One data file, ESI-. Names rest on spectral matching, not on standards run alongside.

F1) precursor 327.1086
57.035:14[C3H5O-] 59.014:88[C2H3O2-] 71.014:31[C3H3O2-] 73.029:50[C3H5O2-] 83.014:13[C4H3O2-] 85.030:100[C4H5O2-] 101.024:37[C4H5O3-] 113.024:13[C5H5O3-] 147.030:14[C5H7O5- (loss of C10H12O3)] 191.020:12[C6H7O7- (loss of C9H12O)]
What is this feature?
Ion C15H19O8-, likely [M-H]- of C15H20O8; structure open. Estimated probability 0.94. CE 27.5.

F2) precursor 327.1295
59.014:100[C2H3O2-] 71.014:52[C3H3O2-] 85.030:19[C4H5O2-] 89.024:43[C3H5O3-] 101.024:41[C4H5O3-] 113.025:21[C5H5O3-] 161.046:28[C6H9O5- (loss of C6H14O5)] 165.077:17[C6H13O5- (loss of C6H10O5)] 267.108:82[C10H19O8- (loss of C2H4O2)] 327.129:19[C12H23O10- (precursor)]
Annotation?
Composition C12H23O10-; not identified further. Estimated probability 1.00. CE 27.5.

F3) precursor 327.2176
85.029:5[C4H5O2-] 97.066:3[C6H9O-] 127.113:2[C8H15O-] 171.103:13[C9H15O3- (loss of C9H16O2)] 183.139:4[C11H19O2- (loss of C7H12O3)] 211.134:23[C12H19O3- (loss of C6H12O2)] 221.118:3 229.144:12[C12H21O4- (loss of C6H10O)] 291.196:4 327.217:100[C18H31O5- (precursor)]
Which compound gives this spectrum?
FA 18:2;O3, C18H32O5, [M-H]- (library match). Belongs to fatty acid. CE 27.5.

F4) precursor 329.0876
59.014:5[C2H3O2-] 71.014:7[C3H3O2-] 85.029:5[C4H5O2-] 95.050:4 101.025:4 113.024:2 123.045:100[C7H7O2-] 124.049:3 161.046:3 285.098:25[C13H17O7- (loss of CO2)]
Which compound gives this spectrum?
Ion C14H17O9-, likely [M-H]- of C14H18O9; structure open. Likely class: Organooxygen compounds. Estimated probability 0.99. CE 27.5.

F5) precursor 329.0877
71.014:9[C3H3O2-] 85.029:7[C4H5O2-] 101.025:5[C4H5O3-] 113.024:5[C5H5O3-] 122.037:100[C7H6O2-•] 123.046:21[C7H7O2-] 161.046:11[C6H9O5- (loss of C8H8O4)] 165.056:7[C9H9O3- (loss of C5H8O6)] 167.035:5[C8H7O4- (loss of C6H10O5)] 329.089:6[C14H17O9- (precursor)]
Best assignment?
Ion C14H17O9-, likely [M-H]- of C14H18O9; structure open. Likely class: Organooxygen compounds. Estimated probability 0.99. CE 27.5.

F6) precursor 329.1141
132.046:25[C8H6NO- (loss of C9H11NO4)] 134.061:33[C8H8NO- (loss of C9H9NO4)] 160.040:17[C9H6NO2- (loss of C8H11NO3)] 161.048:33[C9H7NO2-•] 162.056:77[C9H8NO2- (loss of C8H9NO3)] 193.038:50[C9H7NO4-•] 257.093:9[C14H13N2O3- (loss of C3H4O2)] 285.124:73[C16H17N2O3- (loss of CO2)] 311.103:11 329.114:100[C17H17N2O5- (precursor)]
Annotation?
Ion C17H17N2O5-, likely [M-H]- of C17H18N2O5; structure open. Estimated probability 0.98. CE 27.5.

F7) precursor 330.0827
59.014:100[C2H3O2-] 71.014:54[C3H3O2-] 89.024:56[C3H5O3-] 101.024:30[C4H5O3-] 113.024:23[C5H5O3-] 119.035:20[C4H7O4-] 152.035:20[C7H6NO3- (loss of C6H10O6)] 168.030:74[C7H6NO4- (loss of C6H10O5)] 210.041:12[C9H8NO5- (loss of C4H8O4)] 330.083:93[C13H16NO9- (precursor)]
Annotation?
Ion C13H16NO9-, likely [M-H]- of C13H17NO9; structure open. Estimated probability 0.99. CE 27.5.
Candidates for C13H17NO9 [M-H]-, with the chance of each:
- 15% O=[N+]([O-])c1ccc(O)c(COC2OC(CO)C(O)C(O)C2O)c1 (in silico)
- 85% other

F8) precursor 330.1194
59.014:18[C2H3O2-] 61.988:28 71.014:10[C3H3O2-] 87.009:19[C3H3O3-] 122.061:43[C7H8NO-] 136.077:20[C8H10NO- (loss of C6H10O7)] 150.056:100[C8H8NO2- (loss of C6H12O6)] 152.072:10[C8H10NO2- (loss of C6H10O6)] 312.109:55[C14H18NO7- (loss of H2O)] 330.119:41[C14H20NO8- (precursor)]
What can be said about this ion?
Composition C14H20NO8-; not identified further. Likely class: Pyridines and derivatives. Estimated probability 1.00. CE 27.5.

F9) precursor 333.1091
94.066:5[C6H8N-] 106.066:12[C7H8N-] 120.045:5[C7H6NO-] 122.061:15[C7H8NO-] 129.020:5[C5H5O4-] 132.045:8[C8H6NO-] 138.056:23[C7H8NO2- (loss of C9H9NO4)] 289.119:100[C15H17N2O4- (loss of CO2)] 290.123:8 333.108:12[C16H17N2O6- (precursor)]
What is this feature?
Ion C16H17N2O6-, likely [M-H]- of C16H18N2O6; structure open. Estimated probability 0.98. CE 27.5.

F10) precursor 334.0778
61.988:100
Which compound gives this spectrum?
Level 4: C12H16NO10-. CE 27.5.

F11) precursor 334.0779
59.014:9[C2H3O2-] 61.988:100 71.014:5[C3H3O2-] 87.009:2 89.024:4[C3H5O3-] 101.024:3 112.040:9[C5H6NO2-] 113.024:2 136.040:4
Which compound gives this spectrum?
Ion formula probably C12H16NO10-. Estimated probability 0.54. CE 27.5.

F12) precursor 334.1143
61.988:40 109.066:5[C7H9O-] 124.053:6 139.077:31[C8H11O2- (loss of C5H9NO7)] 151.077:17[C9H11O2- (loss of C4H9NO7)] 179.108:22[C11H15O2- (loss of C2H5NO7)] 209.118:11[C12H17O3- (loss of CH3NO6)] 227.129:12[C12H19O4- (loss of CHNO5)] 271.119:100 272.122:6
Which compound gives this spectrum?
Formula only (level 4): ion C13H20NO9-; adduct uncertain. CE 27.5.

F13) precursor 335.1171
71.050:2 83.050:5[C5H7O-] 96.960:100[HO4S-] 167.144:6[C11H19O- (loss of C3H4O6S)] 255.160:35[C14H23O4- (loss of SO3)] 335.117:86[C14H23O7S- (precursor)]
Identity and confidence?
Composition C14H23O7S-; not identified further. Estimated probability 1.00. CE 27.5.

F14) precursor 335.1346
57.034:14[C3H5O-] 59.014:9[C2H3O2-] 71.014:3 85.029:100[C4H5O2-] 129.019:9[C5H5O4-] 143.108:5[C8H15O2- (loss of C6H8O7)] 147.030:10[C5H7O5- (loss of C9H16O4)] 191.020:31[C6H7O7- (loss of C8H16O2)] 209.030:4[C6H9O8- (loss of C8H14O)] 335.135:4[C14H23O9- (precursor)]
Annotation?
Composition C14H23O9-; not identified further. Estimated probability 1.00. CE 27.5.

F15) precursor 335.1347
57.034:13[C3H5O-] 59.014:8[C2H3O2-] 71.014:3 85.029:100[C4H5O2-] 129.019:9[C5H5O4-] 143.108:6[C8H15O2- (loss of C6H8O7)] 147.030:8[C5H7O5- (loss of C9H16O4)] 191.020:35[C6H7O7- (loss of C8H16O2)] 209.030:4[C6H9O8- (loss of C8H14O)] 335.135:4[C14H23O9- (precursor)]
Which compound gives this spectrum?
Composition C14H23O9-; not identified further. Estimated probability 1.00. CE 27.5.

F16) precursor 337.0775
85.029:5[C4H5O2-] 99.009:4[C4H3O3-] 113.024:6[C5H5O3-] 113.996:19[C4H2O4-•] 115.004:9[C4H3O4-] 133.014:6 157.014:5[C6H5O5- (loss of C6H12O6)] 174.017:17[C6H6O6-•] 277.056:18 337.077:100[C12H17O11- (precursor)]
Identity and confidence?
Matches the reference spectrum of ascorbyl glucoside. Formula C12H18O11, ion [M-H]-, structure O=C1OC(C(O)CO)C(O)=C1OC1OC(CO)C(O)C(O)C1O. Stereochemistry is not determined. Compound class: Lipids and lipid-like molecules > Fatty Acyls. CE 27.5.

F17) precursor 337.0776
59.014:28[C2H3O2-] 71.014:12[C3H3O2-] 85.030:8[C4H5O2-] 89.024:11[C3H5O3-] 113.025:9[C5H5O3-] 113.996:18[C4H2O4-•] 115.004:10[C4H3O4-] 174.017:22[C6H6O6-•] 277.057:18[C10H13O9- (loss of C2H4O2)] 337.078:100[C12H17O11- (precursor)]
What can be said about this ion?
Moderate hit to ascorbyl glucoside, O=C1OC(C(O)CO)C(O)=C1OC1OC(CO)C(O)C(O)C1O; C12H18O11 as [M-H]-. The formula is firmer than the structure. (Fatty Acyls). CE 27.5.

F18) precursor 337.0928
59.014:3 85.029:8 87.009:2 93.035:4[C6H5O-] 96.960:5 119.050:2 127.040:2 191.056:100[C7H11O6- (loss of C9H6O2)] 192.060:3 337.096:6[C16H17O8- (precursor)]
What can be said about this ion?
[M-H]- of C16H18O8. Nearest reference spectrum 1,3,4-trihydroxy-5-[(E)-3-(4-hydroxyphenyl)prop-2-enoyl]oxycyclohexane-1-carboxylic acid, O=C(C=Cc1ccc(O)cc1)OC1CC(O)(C(=O)O)CC(O)C1O; the fit is partial, so an isomer is as likely. Belongs to Organic oxygen compounds / Organooxygen compounds. CE 27.5.

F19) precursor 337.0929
59.014:47 71.014:15 85.030:18[C4H5O2-] 89.024:20 101.024:9 119.050:54[C8H7O-] 163.040:100[C9H7O3- (loss of C7H10O5)] 176.035:17 191.056:47[C7H11O6- (loss of C9H6O2)] 337.091:11[C16H17O8- (precursor)]
Identity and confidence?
Tentative: 1,3,4-trihydroxy-5-[(E)-3-(4-hydroxyphenyl)prop-2-enoyl]oxycyclohexane-1-carboxylic acid (C16H18O8, [M-H]-), O=C(C=Cc1ccc(O)cc1)OC1CC(O)(C(=O)O)CC(O)C1O, or a close isomer. Class: Organooxygen compounds. CE 27.5.

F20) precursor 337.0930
59.014:11[C2H3O2- acetate or sugar cross-ring ion] 85.029:9[C4H5O2-] 93.035:27[C6H5O-] 119.050:14[C8H7O-] 155.035:5[C7H7O4- (loss of C9H10O4)] 163.040:20[C9H7O3- coumarate] 173.045:100[C7H9O5- (loss of C9H8O3)] 191.019:5 191.056:7[C7H11O6- quinate] 337.096:6[C16H17O8- (precursor)]
Identity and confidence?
Level 2: 4-P-Coumaroylquinic acid | C16H18O8 | [M-H]- | O=C(C=Cc1ccc(O)cc1)OC1C(O)CC(O)(C(=O)O)CC1O. Belongs to Organic oxygen compounds > Organooxygen compounds. CE 27.5.

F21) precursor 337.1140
59.014:100[C2H3O2-] 71.014:28[C3H3O2-] 85.030:8[C4H5O2-] 89.024:33[C3H5O3-] 101.024:16[C4H5O3-] 113.024:14[C5H5O3-] 113.996:8 119.035:13[C4H7O4-] 174.017:8 179.056:11[C6H11O6- (loss of C7H10O4)]
Which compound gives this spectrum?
Composition C13H21O10-; not identified further. Estimated probability 0.97. CE 27.5.

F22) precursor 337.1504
59.014:100[C2H3O2-]
Annotation?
Composition C14H25O9-; not identified further. Estimated probability 0.99. CE 27.5.

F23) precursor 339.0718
59.014:2 105.035:3[C7H5O-] 133.030:8[C8H5O2-] 177.019:100[C9H5O4- (loss of C6H10O5)] 178.023:4 339.072:15[C15H15O9- (precursor)]
What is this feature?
Level 2: Esculin | C15H16O9 | [M-H]- | O=c1ccc2cc(OC3OC(CO)C(O)C(O)C3O)c(O)cc2o1 Could also be Cichoriin (O=c1ccc2cc(O)c(OC3OC(CO)C(O)C(O)C3O)cc2o1). (Coumarins and derivatives). CE 27.5.

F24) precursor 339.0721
59.014:2 91.019:48 109.030:13[C6H5O2-] 135.009:100 136.011:4 137.024:2 153.019:63[C7H5O4- (loss of C8H10O5)] 154.023:2 179.108:4 339.072:34[C15H15O9- (precursor)]
Annotation?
Ion C15H15O9-, likely [M-H]- of C15H16O9; structure open. Estimated probability 0.98. CE 27.5.

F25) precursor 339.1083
135.045:100[C8H7O2-] 136.049:4
Identity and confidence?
Ion C16H19O8-, likely [M-H]- of C16H20O8; structure open. Estimated probability 0.99. CE 27.5.

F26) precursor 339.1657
59.014:100[C2H3O2-] 71.014:11[C3H3O2-] 85.030:8[C4H5O2-] 101.024:11[C4H5O3-] 113.024:5[C5H5O3-] 133.029:5[C8H5O2-] 161.045:9[C6H9O5- (loss of C8H18O4)] 177.019:42[C9H5O4- (loss of C5H22O5)] 177.040:4 279.145:26[C12H23O7- (loss of C2H4O2)]
Best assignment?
Composition C14H27O9-; not identified further. Estimated probability 0.96. CE 27.5.

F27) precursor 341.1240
59.014:100[C2H3O2-] 71.014:49[C3H3O2-] 73.029:42[C3H5O2-] 89.024:23[C3H5O3-] 101.024:35[C4H5O3-] 113.024:26[C5H5O3-] 119.050:44[C8H7O-] 135.045:48[C8H7O2-] 179.035:49[C9H7O4- (loss of C7H14O4)] 281.103:17
What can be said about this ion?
Composition C16H21O8-; not identified further. Likely class: Organooxygen compounds. Estimated probability 1.00. CE 27.5.

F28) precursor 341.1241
59.014:100[C2H3O2-] 71.014:45[C3H3O2-] 73.029:71[C3H5O2-] 83.014:19[C4H3O2-] 85.029:7[C4H5O2-] 89.024:15[C3H5O3-] 101.024:53[C4H5O3-] 113.024:13[C5H5O3-] 119.050:19[C8H7O-] 161.046:9[C6H9O5- (loss of C10H12O3)]
What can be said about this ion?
Ion C16H21O8-, likely [M-H]- of C16H22O8; structure open. Likely class: Organooxygen compounds. Estimated probability 0.99. CE 27.5.

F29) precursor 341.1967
59.014:64[C2H3O2-] 71.014:100[C3H3O2-] 89.024:33[C3H5O3-] 97.066:16[C6H9O-] 101.025:16[C4H5O3-] 109.066:67[C7H9O-] 113.024:15[C5H5O3-] 163.113:29[C11H15O- (loss of C7H14O5)] 179.056:21[C6H11O6- (loss of C12H18)] 207.103:62[C12H15O3- (loss of C6H14O3)]
Best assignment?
Ion C18H29O6-, likely [M-H]- of C18H30O6; structure open. Estimated probability 0.83. CE 27.5.

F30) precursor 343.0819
108.022:15[C6H4O2-•] 109.030:29[C6H5O2-] 122.037:9 136.053:7 180.043:8 226.063:18[C14H10O3-•] 227.071:14 255.102:100[C16H15O3- (loss of C2O4)] 256.106:9 343.083:10[C18H15O7- (precursor)]
Annotation?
Ion C18H15O7-, likely [M-H]- of C18H16O7; structure open. Estimated probability 1.00. CE 27.5.

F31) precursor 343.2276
243.175:1[C17H23O- (loss of C5H8O2)] 297.222:1[C21H29O- (loss of CH2O2)] 299.238:2[C21H31O- (loss of CO2)] 343.228:100[C22H31O3- (precursor)]
What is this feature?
Composition C22H31O3-; not identified further. Likely class: Steroids and steroid derivatives. Estimated probability 1.00. CE 27.5.

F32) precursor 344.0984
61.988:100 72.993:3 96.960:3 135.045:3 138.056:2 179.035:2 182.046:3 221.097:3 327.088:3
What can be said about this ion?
The ion is best explained as C14H18NO9-. CE 27.5.

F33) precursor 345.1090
124.077:8[C7H10NO-] 132.046:33[C8H6NO-] 133.053:21[C8H7NO-•] 165.043:18[C8H7NO3-•] 214.124:7[C14H16NO- (loss of C3HNO5)] 215.118:6 257.129:22[C15H17N2O2- (loss of C2O4)] 283.109:7[C16H15N2O3- (loss of CH2O3)] 301.119:16[C16H17N2O4- (loss of CO2)] 345.109:100[C17H17N2O6- (precursor)]
What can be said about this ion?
Composition C17H17N2O6-; not identified further. Estimated probability 0.98. CE 27.5.

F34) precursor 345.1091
124.077:11[C7H10NO-] 132.046:45[C8H6NO-] 133.053:27[C8H7NO-•] 134.061:9[C8H8NO-] 165.043:30[C8H7NO3-•] 215.118:10 257.129:35[C15H17N2O2- (loss of C2O4)] 283.108:9 301.119:26 345.109:100[C17H17N2O6- (precursor)]
What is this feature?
Composition C17H17N2O6-; not identified further. Estimated probability 0.98. CE 27.5.

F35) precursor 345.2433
61.988:1 243.176:1[C17H23O- (loss of C5H10O2)] 299.238:2[C21H31O- (loss of CH2O2)] 345.243:100[C22H33O3- (precursor)]
Identity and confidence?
Composition C22H33O3-; not identified further. Estimated probability 0.99. CE 27.5.

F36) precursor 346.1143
59.014:10[C2H3O2-] 71.014:9[C3H3O2-] 112.040:35[C5H6NO2-] 124.040:10[C6H6NO2-] 154.051:7[C7H8NO3- (loss of C7H12O6)] 166.051:100[C8H8NO3- (loss of C6H12O6)] 182.082:31[C9H12NO3- (loss of C5H8O6)] 184.061:9[C8H10NO4- (loss of C6H10O5)] 226.073:9[C10H12NO5- (loss of C4H8O4)] 346.115:32[C14H20NO9- (precursor)]
Which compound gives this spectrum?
Ion C14H20NO9-, likely [M-H]- of C14H21NO9; structure open. Estimated probability 0.97. CE 27.5.

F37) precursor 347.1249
121.053:19[C7H7NO-•] 136.077:39[C8H10NO-] 164.071:7[C9H10NO2- (loss of C8H9NO4)] 180.067:19[C9H10NO3- (loss of C8H9NO3)] 216.139:17[C14H18NO- (loss of C3HNO5)] 285.124:28[C16H17N2O3- (loss of CH2O3)] 304.120:7[C16H18NO5- (loss of HNCO)] 311.104:9[C17H15N2O4- (loss of 2 H2O)] 329.114:28 347.124:100[C17H19N2O6- (precursor)]
What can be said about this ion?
Composition C17H19N2O6-; not identified further. Estimated probability 0.99. CE 27.5.

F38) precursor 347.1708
59.014:100[C2H3O2-] 71.014:4[C3H3O2-] 96.960:5 101.024:4 169.123:8[C10H17O2- (loss of C6H10O6)] 197.119:4[C11H17O3- (loss of C5H10O5)] 242.119:11 267.114:4 315.145:6[C15H23O7- (loss of CH4O)] 347.172:4[C16H27O8- (precursor)]
Best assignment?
Ion C16H27O8-, likely [M-H]- of C16H28O8; structure open. Likely class: Fatty Acyls. Estimated probability 0.94. CE 27.5.

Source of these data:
Source given for the study: Melia azedarach
Acquired on: Q Exactive
Dataset: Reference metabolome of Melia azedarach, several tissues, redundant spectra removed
